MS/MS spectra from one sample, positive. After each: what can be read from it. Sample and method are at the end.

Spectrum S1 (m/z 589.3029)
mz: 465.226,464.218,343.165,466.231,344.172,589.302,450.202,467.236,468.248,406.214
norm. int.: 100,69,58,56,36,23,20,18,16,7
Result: Ion C33H41N4O6+, likely [M+H]+ of C33H40N4O6; structure open. Class: Tetrapyrroles and derivatives. Confidence 0.96. Elutes at 275 s.
Peak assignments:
  343.165 C19H23N2O4+
  344.172 C19H24N2O4+•
  450.202 C25H28N3O5+
  464.218 C26H30N3O5+
  465.226 C28H33O6+
  466.231 C26H32N3O5+
  468.248 C26H34N3O5+
  589.302 precursor
Possible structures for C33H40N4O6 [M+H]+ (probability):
  C=CC1=C(C)C(CC2=NC(=Cc3[nH]c(CC4NC(=O)C(C)=C4CC)c(C)c3CCC(=O)O)C(CCC(=O)O)=C2C)NC1=O 0.30
  other 0.70

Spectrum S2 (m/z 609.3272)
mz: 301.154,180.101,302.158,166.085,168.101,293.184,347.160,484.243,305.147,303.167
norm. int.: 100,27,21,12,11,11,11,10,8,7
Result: Ion C33H45N4O7+, likely [M+H]+ of C33H44N4O7; structure open. Class: Tetrapyrroles and derivatives. Confidence 0.92. Elutes at 295 s.
Peak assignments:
  168.101 C9H14NO2+
  180.101 C10H14NO2+
  293.184 C16H25N2O3+
  301.154 C17H21N2O3+
  303.167 C12H23N4O5+
  347.160 C18H23N2O5+
  484.243 C26H34N3O6+
Possible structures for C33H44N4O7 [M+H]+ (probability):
  C=CC1=C(C)C(Cc2[nH]c(Cc3[nH]c(CC4NC(=O)C(C)C4CCO)c(C)c3CCC(=O)O)c(CCC(=O)O)c2C)NC1=O 0.12
  other 0.88

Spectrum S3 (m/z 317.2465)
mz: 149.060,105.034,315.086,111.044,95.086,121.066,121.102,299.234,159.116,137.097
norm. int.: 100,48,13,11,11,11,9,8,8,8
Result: The ion is C21H33O2+. Confidence 0.98. Elutes at 317 s.
Peak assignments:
  95.086 C7H11+
  105.034 C7H5O+
  111.044 C6H7O2+
  121.102 C9H13+
  137.097 C9H13O+
  149.060 C9H9O2+
  159.116 C12H15+

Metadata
Organism or sample type: Homo sapiens
Instrument: maXis
Preparation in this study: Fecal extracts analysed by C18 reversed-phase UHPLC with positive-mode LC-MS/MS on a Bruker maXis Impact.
Sample: treatment: ketone supplementation with ketogenic diet; method: C18 RP-UHPLC, positive mode, Bruker maXis Impact; time: post supplementation; material: feces
Project: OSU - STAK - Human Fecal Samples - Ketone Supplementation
Keywords: fecal, ketone, human
